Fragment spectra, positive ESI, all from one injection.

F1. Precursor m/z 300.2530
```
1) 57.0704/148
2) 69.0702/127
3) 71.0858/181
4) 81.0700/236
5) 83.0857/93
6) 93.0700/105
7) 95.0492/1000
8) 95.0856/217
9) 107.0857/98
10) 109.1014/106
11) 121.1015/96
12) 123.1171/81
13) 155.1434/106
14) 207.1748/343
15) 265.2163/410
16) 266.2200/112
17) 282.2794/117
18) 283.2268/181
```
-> Assigned ions: 265.2163 C17H29O2+, 95.0492 C6H7O+. Tentative composition C17H34NO3+. Confidence 0.77. Retention 318 s.

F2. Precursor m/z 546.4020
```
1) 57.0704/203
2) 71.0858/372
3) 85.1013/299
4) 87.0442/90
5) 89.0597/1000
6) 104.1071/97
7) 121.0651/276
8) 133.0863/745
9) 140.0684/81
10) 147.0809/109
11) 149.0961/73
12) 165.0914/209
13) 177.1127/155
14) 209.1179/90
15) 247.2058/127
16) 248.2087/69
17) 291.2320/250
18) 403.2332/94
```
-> Assigned ions: 121.0651 C8H9O+, 85.1013 C6H13+, 71.0858 C5H11+. Ion formula C29H56NO8+; adduct and structure open. Likely class: Benzene and substituted derivatives. Confidence 1.00. Retention 323 s.

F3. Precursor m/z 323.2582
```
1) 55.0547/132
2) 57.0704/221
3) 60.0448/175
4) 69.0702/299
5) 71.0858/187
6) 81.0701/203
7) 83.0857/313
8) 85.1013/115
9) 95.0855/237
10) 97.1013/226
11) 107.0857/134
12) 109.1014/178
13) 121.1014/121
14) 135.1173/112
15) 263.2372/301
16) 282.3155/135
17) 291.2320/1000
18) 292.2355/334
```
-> Peaks explained: 291.2320 C19H31O2+, 263.2372 C18H31O+, 97.1013 C7H13+, 95.0855 C7H11+, 83.0857 C6H11+, 69.0702 C5H9+. Ion formula C20H35O3+; adduct and structure open. Confidence 1.00. Retention 332 s.

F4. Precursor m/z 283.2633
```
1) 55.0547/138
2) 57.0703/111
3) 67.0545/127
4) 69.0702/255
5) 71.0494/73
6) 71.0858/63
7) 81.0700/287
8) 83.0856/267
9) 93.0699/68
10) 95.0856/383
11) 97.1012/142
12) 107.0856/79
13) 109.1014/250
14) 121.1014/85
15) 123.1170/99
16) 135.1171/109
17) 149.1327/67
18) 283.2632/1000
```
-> Fragment formulas: 109.1014 C8H13+, 97.1012 C7H13+, 95.0856 C7H11+, 83.0856 C6H11+, 81.0700 C6H9+, 69.0702 C5H9+. Likely formula C18H34O2 ([M+H]+, ion C18H35O2+). Confidence 0.82. Retention 332 s.

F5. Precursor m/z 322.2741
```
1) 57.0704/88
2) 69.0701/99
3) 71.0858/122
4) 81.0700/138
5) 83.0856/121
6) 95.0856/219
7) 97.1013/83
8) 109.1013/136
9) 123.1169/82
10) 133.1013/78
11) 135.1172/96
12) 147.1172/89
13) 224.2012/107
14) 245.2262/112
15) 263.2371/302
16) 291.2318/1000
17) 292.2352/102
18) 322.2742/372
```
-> Main product ions: 291.2318 C19H31O2+, 263.2371 C18H31O+, 95.0856 C7H11+. Likely formula C20H35NO2 ([M+H]+, ion C20H36NO2+). Likely class: Fatty Acyls. Confidence 0.86. Retention 333 s.
Ranked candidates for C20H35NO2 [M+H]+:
- CCCCCc1cc(C)c(CCCCCCCCC(=O)NC)o1 (in silico), p=0.10
- not listed, p=0.90

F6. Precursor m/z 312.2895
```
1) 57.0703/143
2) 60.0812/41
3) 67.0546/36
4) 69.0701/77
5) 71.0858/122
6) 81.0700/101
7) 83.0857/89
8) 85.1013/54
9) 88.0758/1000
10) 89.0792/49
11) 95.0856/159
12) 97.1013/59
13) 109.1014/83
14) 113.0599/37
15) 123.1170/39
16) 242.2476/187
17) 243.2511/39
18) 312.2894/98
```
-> Peaks explained: 95.0856 C7H11+, 88.0758 C4H10NO+, 57.0703 C4H9+. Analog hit: C15-HSL | CCCCCCCCCCCCCCC(=O)NC1CCOC1=O | [M+H]+ | delta -13.9793 | +H2 -O. Formula C19H37NO2, [M+H]+. Likely change: a carbonyl reduced to CH2. The link is tentative. Retention 334 s.

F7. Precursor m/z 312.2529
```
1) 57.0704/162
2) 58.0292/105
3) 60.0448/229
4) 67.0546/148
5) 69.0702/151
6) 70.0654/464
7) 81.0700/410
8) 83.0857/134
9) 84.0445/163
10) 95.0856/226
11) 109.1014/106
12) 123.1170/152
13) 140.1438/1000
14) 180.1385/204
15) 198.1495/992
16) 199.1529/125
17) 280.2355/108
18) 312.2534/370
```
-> Assigned ions: 198.1495 C11H20NO2+, 140.1438 C9H18N+, 70.0654 C4H8N+. Tentative composition C18H34NO3+. Confidence 0.71. Retention 338 s.

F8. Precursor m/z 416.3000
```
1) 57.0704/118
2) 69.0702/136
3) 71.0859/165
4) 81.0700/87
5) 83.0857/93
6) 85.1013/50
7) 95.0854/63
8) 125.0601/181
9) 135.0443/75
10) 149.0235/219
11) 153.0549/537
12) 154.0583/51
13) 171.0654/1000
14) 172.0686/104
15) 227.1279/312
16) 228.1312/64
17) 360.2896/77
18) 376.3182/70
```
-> Fragment formulas: 227.1279 C12H19O4+, 171.0654 C8H11O4+, 153.0549 C8H9O3+, 149.0235 C8H5O3+, 125.0601 C7H9O2+, 71.0859 C5H11+. Ion formula C22H42NO6+; adduct and structure open. Likely class: Carboxylic acids and derivatives. Confidence 0.94. Retention 340 s.

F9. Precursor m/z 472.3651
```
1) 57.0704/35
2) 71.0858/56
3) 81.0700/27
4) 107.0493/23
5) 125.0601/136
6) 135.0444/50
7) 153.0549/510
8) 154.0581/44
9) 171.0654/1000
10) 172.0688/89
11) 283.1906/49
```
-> Fragment formulas: 171.0654 C8H11O4+, 153.0549 C8H9O3+, 125.0601 C7H9O2+. Likely formula C26H46O6 ([M+NH4]+, ion C26H50NO6+). Confidence 0.93. Retention 354 s.

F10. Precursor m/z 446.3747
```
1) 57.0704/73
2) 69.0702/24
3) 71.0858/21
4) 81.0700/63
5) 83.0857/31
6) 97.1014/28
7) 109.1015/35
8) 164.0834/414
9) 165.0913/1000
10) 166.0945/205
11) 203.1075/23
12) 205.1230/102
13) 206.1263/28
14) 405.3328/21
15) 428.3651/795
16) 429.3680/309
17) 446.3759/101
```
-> Peaks explained: 428.3651 C27H46N3O+, 205.1230 C13H17O2+, 165.0913 C10H13O2+, 81.0700 C6H9+, 57.0704 C4H9+. Ion C27H48N3O2+; neutral C27H47N3O2, RDBE 6; structure open. Retention 355 s.

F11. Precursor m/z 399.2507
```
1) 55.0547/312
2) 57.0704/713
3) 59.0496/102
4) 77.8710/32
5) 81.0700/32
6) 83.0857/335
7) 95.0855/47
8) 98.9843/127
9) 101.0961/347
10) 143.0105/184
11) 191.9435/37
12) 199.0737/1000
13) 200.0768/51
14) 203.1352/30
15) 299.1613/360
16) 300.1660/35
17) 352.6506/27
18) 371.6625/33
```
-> Main product ions: 299.1613 C12H28O6P+, 199.0737 C6H16O5P+, 57.0704 C4H9+. Ion formula C18H40O7P+; adduct and structure open. Likely class: Organic phosphoric acids and derivatives. Confidence 1.00. Retention 360 s.

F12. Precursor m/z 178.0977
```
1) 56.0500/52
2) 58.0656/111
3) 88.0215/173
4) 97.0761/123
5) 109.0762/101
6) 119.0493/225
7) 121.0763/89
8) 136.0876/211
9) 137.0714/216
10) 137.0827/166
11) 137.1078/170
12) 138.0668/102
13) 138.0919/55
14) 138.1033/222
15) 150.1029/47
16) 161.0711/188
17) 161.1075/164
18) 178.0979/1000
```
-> Assigned ions: 161.0711 C9H9N2O+, 137.0714 C7H9N2O+, 136.0876 C7H10N3+, 119.0493 C8H7O+, 97.0761 C5H9N2+, 58.0656 C3H8N+. Ion formula C9H12N3O+; adduct and structure open. Confidence 0.93. Retention 414 s.

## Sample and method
Organism: Mus musculus
Mass spectrometer: Q Exactive
Time: 10 weeks
Material: blood plasma
Title: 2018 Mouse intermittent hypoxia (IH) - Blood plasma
